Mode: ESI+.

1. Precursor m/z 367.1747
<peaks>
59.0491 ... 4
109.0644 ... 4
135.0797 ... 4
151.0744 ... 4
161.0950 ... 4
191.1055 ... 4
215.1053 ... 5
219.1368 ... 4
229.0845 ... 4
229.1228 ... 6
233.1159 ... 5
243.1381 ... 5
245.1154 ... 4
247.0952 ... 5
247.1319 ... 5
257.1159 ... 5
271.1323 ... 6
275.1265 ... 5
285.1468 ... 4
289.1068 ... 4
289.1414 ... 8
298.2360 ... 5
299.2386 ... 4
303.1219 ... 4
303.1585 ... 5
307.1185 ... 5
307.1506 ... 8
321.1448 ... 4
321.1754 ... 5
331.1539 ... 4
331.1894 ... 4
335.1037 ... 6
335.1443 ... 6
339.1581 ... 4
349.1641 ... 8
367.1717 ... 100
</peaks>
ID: Ion formula C19H27O7+; adduct and structure open. Estimated probability 0.97. tR 6.0 min.
Annotated peaks: m/z 367.1717 C19H27O7+ (precursor); m/z 349.1641 C19H25O6+ (loss of H2O); m/z 303.1585 C18H23O4+ (loss of CH2O2 + H2O); m/z 303.1219 C17H19O5+ (loss of C2H8O2); m/z 289.1414 C17H21O4+ (loss of C2H6O3); m/z 289.1068 C16H17O5+ (loss of C3H10O2); m/z 285.1468 C18H21O3+ (loss of CH6O4); m/z 275.1265 C16H19O4+ (loss of C3H8O3); m/z 271.1323 C17H19O3+ (loss of C2H8O4); m/z 257.1159 C16H17O3+ (loss of C3H10O4); m/z 247.1319 C15H19O3+ (loss of C4H8O4); m/z 247.0952 C14H15O4+ (loss of C5H12O3); m/z 245.1154 C15H17O3+ (loss of C4H10O4); m/z 233.1159 C14H17O3+ (loss of C5H10O4); m/z 219.1368 C14H19O2+ (loss of C5H8O5); m/z 215.1053 C14H15O2+ (loss of C5H12O5); m/z 191.1055 C12H15O2+ (loss of C7H12O5); m/z 161.0950 C11H13O+; m/z 151.0744 C9H11O2+; m/z 135.0797 C9H11O+; m/z 109.0644 C7H9O+; m/z 59.0491 C3H7O+
Chance of each structure for C19H26O7 [M+H]+: 0.14 COC(=O)C1(O)C(=O)C2(CC=C(C)C)CC(O)C(C)(C)OC2=C1C(C)=O; 0.86 not listed

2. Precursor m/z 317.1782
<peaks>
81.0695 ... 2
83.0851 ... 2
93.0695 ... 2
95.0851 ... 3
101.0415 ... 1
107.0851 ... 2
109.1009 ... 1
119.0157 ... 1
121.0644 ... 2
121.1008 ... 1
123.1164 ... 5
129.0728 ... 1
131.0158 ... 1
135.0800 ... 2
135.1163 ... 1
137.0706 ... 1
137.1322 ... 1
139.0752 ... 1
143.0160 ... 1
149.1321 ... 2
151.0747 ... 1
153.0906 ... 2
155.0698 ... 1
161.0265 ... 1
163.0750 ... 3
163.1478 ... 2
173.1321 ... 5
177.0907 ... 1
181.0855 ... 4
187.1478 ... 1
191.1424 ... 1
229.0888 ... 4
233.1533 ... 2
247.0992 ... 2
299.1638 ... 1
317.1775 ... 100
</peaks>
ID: Best ion formula, uncertain: C16H29O4S+. Another ion of the same compound would help confirm this. Estimated probability 0.73. tR 3.8 min.
Annotated peaks: m/z 317.1775 C16H29O4S+ (precursor); m/z 247.0992 C11H19O4S+ (loss of C5H10); m/z 233.1533 C15H21O2+ (loss of CH8O2S); m/z 229.0888 C11H17O3S+ (loss of C5H12O); m/z 191.1424 C13H19O+ (loss of C3H10O3S); m/z 187.1478 C14H19+ (loss of C2H10O4S); m/z 181.0855 C10H13O3+ (loss of C6H16OS); m/z 173.1321 C13H17+ (loss of C3H12O4S); m/z 163.1478 C12H19+ (loss of C4H10O4S); m/z 163.0750 C10H11O2+ (loss of C6H18O2S); m/z 161.0265 C6H9O3S+ (loss of C10H20O); m/z 155.0698 C8H11O3+ (loss of C8H18OS); m/z 153.0906 C9H13O2+ (loss of C7H16O2S); m/z 151.0747 C9H11O2+ (loss of C7H18O2S); m/z 149.1321 C11H17+ (loss of C5H12O4S); m/z 143.0160 C6H7O2S+ (loss of C10H22O2); m/z 139.0752 C8H11O2+ (loss of C8H18O2S); m/z 137.1322 C10H17+ (loss of C6H12O4S); m/z 135.1163 C10H15+ (loss of C6H14O4S); m/z 135.0800 C9H11O+ (loss of C7H18O3S); m/z 131.0158 C5H7O2S+ (loss of C11H22O2); m/z 129.0728 C7H13S+ (loss of C9H16O4); m/z 123.1164 C9H15+ (loss of C7H14O4S); m/z 121.1008 C9H13+ (loss of C7H16O4S); m/z 121.0644 C8H9O+ (loss of C8H20O3S); m/z 119.0157 C4H7O2S+ (loss of C12H22O2); m/z 109.1009 C8H13+; m/z 107.0851 C8H11+; m/z 101.0415 C5H9S+; m/z 95.0851 C7H11+; m/z 93.0695 C7H9+; m/z 83.0851 C6H11+; m/z 81.0695 C6H9+

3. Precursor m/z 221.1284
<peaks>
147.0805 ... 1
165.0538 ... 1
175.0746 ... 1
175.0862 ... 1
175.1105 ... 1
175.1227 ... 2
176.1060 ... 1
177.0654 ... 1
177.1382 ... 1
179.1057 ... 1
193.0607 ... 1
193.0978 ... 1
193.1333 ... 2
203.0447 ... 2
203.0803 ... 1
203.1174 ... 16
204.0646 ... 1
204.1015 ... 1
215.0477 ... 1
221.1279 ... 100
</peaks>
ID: Ion C12H17N2O2+, likely [M+H]+ of C12H16N2O2; structure open. Estimated probability 0.76. tR 2.1 min.
Annotated peaks: m/z 221.1279 C12H17N2O2+ (precursor); m/z 203.1174 C12H15N2O+ (loss of H2O); m/z 193.1333 C11H17N2O+ (loss of CO); m/z 179.1057 C11H15O2+ (loss of CH2N2); m/z 177.0654 C9H9N2O2+ (loss of C3H8); m/z 176.1060 C11H14NO+ (loss of CH3NO); m/z 175.1227 C11H15N2+ (loss of CH2O2); m/z 175.0862 C10H11N2O+ (loss of C2H6O); m/z 147.0805 C10H11O+ (loss of C2H6N2O)
Chance of each structure for C12H16N2O2 [M+H]+: 0.15 4-(5,6,7,8-tetrahydro-1,8-naphthyridin-2-yl)butanoic acid, O=C(O)CCCc1ccc2c(n1)NCCC2; 0.85 not listed

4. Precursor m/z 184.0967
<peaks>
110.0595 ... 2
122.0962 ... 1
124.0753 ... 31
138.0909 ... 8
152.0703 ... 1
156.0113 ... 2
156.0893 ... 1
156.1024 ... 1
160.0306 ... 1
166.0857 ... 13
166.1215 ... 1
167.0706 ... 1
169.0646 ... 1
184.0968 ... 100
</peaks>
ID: Ion C9H14NO3+, likely [M+H]+ of C9H13NO3; structure open. Estimated probability 0.90. tR 3.5 min.
Annotated peaks: m/z 184.0968 C9H14NO3+ (precursor); m/z 166.0857 C9H12NO2+ (loss of H2O); m/z 152.0703 C8H10NO2+ (loss of CH4O); m/z 138.0909 C8H12NO+ (loss of CH2O2); m/z 124.0753 C7H10NO+ (loss of C2H4O2); m/z 122.0962 C8H12N+ (loss of CH2O3); m/z 110.0595 C6H8NO+ (loss of C3H6O2)
Chance of each structure for C9H13NO3 [M+H]+: 0.07 CC1(C)OC(=O)C2C(=O)NCCC21; 0.04 O=C(O)CC12CCCN1C(=O)CC2 (in silico); 0.89 not listed

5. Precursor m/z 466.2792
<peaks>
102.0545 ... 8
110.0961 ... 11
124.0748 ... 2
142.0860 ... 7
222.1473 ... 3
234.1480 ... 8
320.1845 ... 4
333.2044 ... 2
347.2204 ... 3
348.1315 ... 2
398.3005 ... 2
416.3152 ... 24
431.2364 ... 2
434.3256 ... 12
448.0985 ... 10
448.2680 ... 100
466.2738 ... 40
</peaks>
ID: Best ion formula, uncertain: C25H40NO7+. Estimated probability 0.70. tR 6.6 min.
Annotated peaks: m/z 466.2738 C25H40NO7+ (precursor); m/z 448.2680 C25H38NO6+ (loss of H2O); m/z 320.1845 C18H26NO4+ (loss of C7H14O3); m/z 234.1480 C14H20NO2+; m/z 142.0860 C7H12NO2+; m/z 110.0961 C7H12N+; m/z 102.0545 C4H8NO2+

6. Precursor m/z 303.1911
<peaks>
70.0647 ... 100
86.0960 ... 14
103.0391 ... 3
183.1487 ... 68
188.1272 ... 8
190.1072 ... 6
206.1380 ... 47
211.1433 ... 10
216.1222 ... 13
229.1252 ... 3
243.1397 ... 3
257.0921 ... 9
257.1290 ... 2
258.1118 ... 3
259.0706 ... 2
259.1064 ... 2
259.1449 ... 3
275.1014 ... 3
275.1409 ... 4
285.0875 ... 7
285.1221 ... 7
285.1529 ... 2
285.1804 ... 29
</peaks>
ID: Ion C14H27N2O5+, likely [M+H]+ of C14H26N2O5; structure open. Likely class: Carboxylic acids and derivatives. Estimated probability 0.98. tR 2.0 min.
Annotated peaks: m/z 285.1804 C14H25N2O4+ (loss of H2O); m/z 216.1222 C10H18NO4+ (loss of C4H9NO); m/z 211.1433 C11H19N2O2+ (loss of C3H8O3); m/z 206.1380 C9H20NO4+ (loss of C5H7NO); m/z 190.1072 C8H16NO4+ (loss of C6H11NO); m/z 188.1272 C9H18NO3+ (loss of C5H9NO2); m/z 183.1487 C10H19N2O+ (loss of C4H8O4); m/z 86.0960 C5H12N+; m/z 70.0647 C4H8N+
Chance of each structure for C14H26N2O5 [M+H]+: 0.16 CCC(C)C(NC(=O)C1CCCN1)C(=O)OCC(O)CO (in silico); 0.84 not listed

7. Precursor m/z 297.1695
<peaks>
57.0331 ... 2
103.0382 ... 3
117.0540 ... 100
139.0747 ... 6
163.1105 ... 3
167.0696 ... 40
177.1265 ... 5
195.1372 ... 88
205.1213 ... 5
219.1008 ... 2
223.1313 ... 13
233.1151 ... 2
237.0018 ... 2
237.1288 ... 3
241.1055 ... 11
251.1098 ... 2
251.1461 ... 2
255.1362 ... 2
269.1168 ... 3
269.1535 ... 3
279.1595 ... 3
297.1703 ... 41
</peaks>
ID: Best ion formula, uncertain: C16H25O5+. Estimated probability 0.82. tR 5.1 min.
Annotated peaks: m/z 297.1703 C16H25O5+ (precursor); m/z 241.1055 C12H17O5+ (loss of C4H8); m/z 223.1313 C13H19O3+ (loss of C3H6O2); m/z 205.1213 C13H17O2+ (loss of C3H8O3); m/z 195.1372 C12H19O2+ (loss of C4H6O3); m/z 177.1265 C12H17O+ (loss of C4H8O4); m/z 167.0696 C9H11O3+ (loss of C7H14O2); m/z 139.0747 C8H11O2+ (loss of C8H14O3); m/z 117.0540 C5H9O3+ (loss of C11H16O2)

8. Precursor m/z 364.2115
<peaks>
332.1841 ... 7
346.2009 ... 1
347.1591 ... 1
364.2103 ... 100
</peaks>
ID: Ion formula C20H30NO5+; adduct and structure open. Estimated probability 0.98. tR 3.1 min.
Annotated peaks: m/z 364.2103 C20H30NO5+ (precursor); m/z 346.2009 C20H28NO4+ (loss of H2O); m/z 332.1841 C19H26NO4+ (loss of CH4O)

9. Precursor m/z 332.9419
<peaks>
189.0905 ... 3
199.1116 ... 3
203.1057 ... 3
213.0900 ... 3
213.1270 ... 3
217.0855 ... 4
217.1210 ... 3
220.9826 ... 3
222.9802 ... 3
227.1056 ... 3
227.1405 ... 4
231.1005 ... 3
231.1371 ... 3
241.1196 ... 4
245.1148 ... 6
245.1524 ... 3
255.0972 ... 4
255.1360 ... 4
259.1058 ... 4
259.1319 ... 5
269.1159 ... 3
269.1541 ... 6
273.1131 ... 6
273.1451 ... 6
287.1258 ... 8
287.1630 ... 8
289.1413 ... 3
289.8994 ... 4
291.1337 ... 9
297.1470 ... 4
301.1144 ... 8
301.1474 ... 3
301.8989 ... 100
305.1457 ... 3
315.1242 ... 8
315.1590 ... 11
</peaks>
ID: Not annotated. tR 5.2 min.

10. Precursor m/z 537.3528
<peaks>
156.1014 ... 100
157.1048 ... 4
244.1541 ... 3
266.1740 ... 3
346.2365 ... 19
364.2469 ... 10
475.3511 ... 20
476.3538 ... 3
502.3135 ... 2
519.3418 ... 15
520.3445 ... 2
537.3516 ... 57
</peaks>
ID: Best ion formula, uncertain: C29H49N2O7+. Estimated probability 0.85. tR 4.4 min.
Annotated peaks: m/z 537.3516 C29H49N2O7+ (precursor); m/z 519.3418 C29H47N2O6+ (loss of H2O); m/z 475.3511 C28H47N2O4+ (loss of CH2O3); m/z 364.2469 C21H34NO4+ (loss of C8H15NO3); m/z 346.2365 C21H32NO3+ (loss of C8H17NO4); m/z 156.1014 C8H14NO2+

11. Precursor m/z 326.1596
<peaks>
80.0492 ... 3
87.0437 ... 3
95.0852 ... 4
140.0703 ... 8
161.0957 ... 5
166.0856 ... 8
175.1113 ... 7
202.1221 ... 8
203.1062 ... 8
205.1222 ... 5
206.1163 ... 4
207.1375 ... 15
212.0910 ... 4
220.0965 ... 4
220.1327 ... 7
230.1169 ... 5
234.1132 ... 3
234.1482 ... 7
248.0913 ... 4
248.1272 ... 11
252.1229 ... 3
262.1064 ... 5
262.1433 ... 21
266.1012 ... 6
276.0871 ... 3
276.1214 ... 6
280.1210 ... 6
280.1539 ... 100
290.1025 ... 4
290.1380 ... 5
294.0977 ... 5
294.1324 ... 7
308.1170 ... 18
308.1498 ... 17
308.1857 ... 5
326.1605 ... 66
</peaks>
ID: Not annotated. tR 3.6 min.

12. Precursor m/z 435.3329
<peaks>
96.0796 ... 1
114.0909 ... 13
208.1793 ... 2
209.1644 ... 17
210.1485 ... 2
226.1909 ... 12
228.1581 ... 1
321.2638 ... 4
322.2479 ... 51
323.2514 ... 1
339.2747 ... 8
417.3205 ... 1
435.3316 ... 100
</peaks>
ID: Best ion formula, uncertain: C24H43N4O3+. Estimated probability 0.57. tR 3.9 min.
Annotated peaks: m/z 435.3316 C24H43N4O3+ (precursor); m/z 339.2747 C18H35N4O2+ (loss of C6H8O); m/z 322.2479 C18H32N3O2+ (loss of C6H11NO); m/z 321.2638 C18H33N4O+ (loss of C6H10O2); m/z 226.1909 C12H24N3O+; m/z 209.1644 C12H21N2O+; m/z 208.1793 C12H22N3+; m/z 114.0909 C6H12NO+

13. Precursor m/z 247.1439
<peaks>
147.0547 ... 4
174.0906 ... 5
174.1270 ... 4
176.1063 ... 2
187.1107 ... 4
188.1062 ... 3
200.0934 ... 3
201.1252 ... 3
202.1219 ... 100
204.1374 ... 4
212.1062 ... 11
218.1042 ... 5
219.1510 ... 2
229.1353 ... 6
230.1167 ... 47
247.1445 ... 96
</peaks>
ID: Ion formula C14H19N2O2+; adduct and structure open. Estimated probability 1.00. tR 4.4 min.
Annotated peaks: m/z 247.1445 C14H19N2O2+ (precursor); m/z 230.1167 C14H16NO2+ (loss of NH3); m/z 212.1062 C14H14NO+ (loss of H2O + NH3); m/z 202.1219 C13H16NO+ (loss of CH3NO); m/z 174.0906 C11H12NO+ (loss of C3H7NO); m/z 147.0547 C8H7N2O+ (loss of C6H12O)

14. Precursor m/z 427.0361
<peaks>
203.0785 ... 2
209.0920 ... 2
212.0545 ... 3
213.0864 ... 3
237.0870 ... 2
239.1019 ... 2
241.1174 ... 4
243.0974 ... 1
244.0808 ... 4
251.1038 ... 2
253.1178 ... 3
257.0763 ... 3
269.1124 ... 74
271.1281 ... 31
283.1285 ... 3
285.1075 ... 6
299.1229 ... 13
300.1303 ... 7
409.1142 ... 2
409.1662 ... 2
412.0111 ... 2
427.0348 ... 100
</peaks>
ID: No confident match or formula. tR 2.3 min.

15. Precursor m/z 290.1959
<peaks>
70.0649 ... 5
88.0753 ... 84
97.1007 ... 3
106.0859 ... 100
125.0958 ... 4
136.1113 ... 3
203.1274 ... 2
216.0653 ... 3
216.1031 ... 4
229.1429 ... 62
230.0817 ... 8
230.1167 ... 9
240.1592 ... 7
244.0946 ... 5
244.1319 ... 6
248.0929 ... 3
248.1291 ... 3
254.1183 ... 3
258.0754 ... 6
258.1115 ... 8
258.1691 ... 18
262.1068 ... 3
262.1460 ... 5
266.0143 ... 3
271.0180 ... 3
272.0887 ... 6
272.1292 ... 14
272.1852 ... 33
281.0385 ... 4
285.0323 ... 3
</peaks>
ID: Ion C14H28NO5+, likely [M+H]+ of C14H27NO5; structure open. Estimated probability 0.97. tR 4.8 min.
Annotated peaks: m/z 272.1852 C14H26NO4+ (loss of H2O); m/z 258.1691 C13H24NO4+ (loss of CH4O); m/z 240.1592 C13H22NO3+ (loss of CH6O2); m/z 229.1429 C12H21O4+ (loss of C2H7NO); m/z 125.0958 C8H13O+ (loss of C6H15NO4); m/z 106.0859 C4H12NO2+ (loss of C10H16O3); m/z 88.0753 C4H10NO+; m/z 70.0649 C4H8N+
Chance of each structure for C14H27NO5 [M+H]+: 0.11 O=C(O)CCCCCCCCC(=O)OCCNCCO (in silico); 0.89 not listed

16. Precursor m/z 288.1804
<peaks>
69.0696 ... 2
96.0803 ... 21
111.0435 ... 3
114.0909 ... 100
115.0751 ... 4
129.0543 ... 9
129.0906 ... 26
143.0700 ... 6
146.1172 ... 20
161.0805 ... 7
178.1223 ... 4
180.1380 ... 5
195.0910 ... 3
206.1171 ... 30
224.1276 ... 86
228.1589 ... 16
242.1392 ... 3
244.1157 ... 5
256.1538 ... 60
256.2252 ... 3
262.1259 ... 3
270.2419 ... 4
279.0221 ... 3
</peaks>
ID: Ion C14H26NO5+, likely [M+H]+ of C14H25NO5; structure open. Likely class: Fatty Acyls. Estimated probability 1.00. tR 5.4 min.
Annotated peaks: m/z 256.1538 C13H22NO4+ (loss of CH4O); m/z 228.1589 C12H22NO3+ (loss of C2H4O2); m/z 224.1276 C12H18NO3+ (loss of C2H8O2); m/z 206.1171 C12H16NO2+ (loss of C2H10O3); m/z 180.1380 C11H18NO+ (loss of C3H8O4); m/z 161.0805 C7H13O4+ (loss of C7H13NO); m/z 146.1172 C7H16NO2+ (loss of C7H10O3); m/z 143.0700 C7H11O3+ (loss of C7H15NO2); m/z 129.0906 C7H13O2+ (loss of C7H13NO3); m/z 129.0543 C6H9O3+ (loss of C8H17NO2); m/z 114.0909 C6H12NO+ (loss of C8H14O4); m/z 96.0803 C6H10N+ (loss of C8H16O5)
Chance of each structure for C14H25NO5 [M+H]+: 0.10 COC(=O)CCCCCNC(=O)CCCCCC(=O)O (in silico); 0.05 COC(=O)CCCCCNC(=O)CCCCC(=O)OC (in silico); 0.85 not listed

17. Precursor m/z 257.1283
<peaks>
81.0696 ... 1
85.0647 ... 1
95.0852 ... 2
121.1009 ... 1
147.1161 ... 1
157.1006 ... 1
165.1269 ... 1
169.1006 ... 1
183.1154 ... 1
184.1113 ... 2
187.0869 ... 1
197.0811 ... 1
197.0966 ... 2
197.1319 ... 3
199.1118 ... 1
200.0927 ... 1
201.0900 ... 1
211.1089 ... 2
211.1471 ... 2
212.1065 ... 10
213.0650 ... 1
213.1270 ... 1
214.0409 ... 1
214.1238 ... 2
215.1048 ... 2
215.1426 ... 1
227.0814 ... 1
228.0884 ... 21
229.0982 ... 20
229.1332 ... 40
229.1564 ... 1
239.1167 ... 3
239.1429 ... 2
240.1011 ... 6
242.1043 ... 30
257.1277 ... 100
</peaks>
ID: Ion formula C15H17N2O2+; adduct and structure open. Estimated probability 1.00. tR 6.4 min.
Annotated peaks: m/z 257.1277 C15H17N2O2+ (precursor); m/z 242.1043 C14H14N2O2+•; m/z 240.1011 C15H14NO2+ (loss of NH3); m/z 239.1167 C15H15N2O+ (loss of H2O); m/z 229.1332 C14H17N2O+ (loss of CO); m/z 228.0884 C13H12N2O2+•; m/z 212.1065 C14H14NO+ (loss of CH3NO); m/z 184.1113 C13H14N+ (loss of C2H3NO2); m/z 95.0852 C7H11+ (loss of C8H6N2O2)

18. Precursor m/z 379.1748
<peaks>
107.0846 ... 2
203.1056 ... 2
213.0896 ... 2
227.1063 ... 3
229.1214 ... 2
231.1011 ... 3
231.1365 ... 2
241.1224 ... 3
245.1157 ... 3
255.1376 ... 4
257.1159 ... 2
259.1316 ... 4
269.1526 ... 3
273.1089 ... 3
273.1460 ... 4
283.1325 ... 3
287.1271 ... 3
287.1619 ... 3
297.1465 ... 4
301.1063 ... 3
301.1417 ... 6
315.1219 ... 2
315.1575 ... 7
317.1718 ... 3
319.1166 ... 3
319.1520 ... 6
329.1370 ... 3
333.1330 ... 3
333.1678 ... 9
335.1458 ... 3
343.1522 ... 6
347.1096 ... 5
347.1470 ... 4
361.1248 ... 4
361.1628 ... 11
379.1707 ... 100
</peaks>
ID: Unassigned. tR 5.6 min.

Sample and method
Source given for the study: environmental samples
Mass spectrometer: LTQ Orbitrap Elite
Sample: setting: surf zone; latitude and longitude as deposited: 32.63 N, 117.14 W; material: seawater or river water; extract: PPL solid-phase extraction; method: LC-MS/MS positive mode, LTQ Orbitrap Elite
Dataset: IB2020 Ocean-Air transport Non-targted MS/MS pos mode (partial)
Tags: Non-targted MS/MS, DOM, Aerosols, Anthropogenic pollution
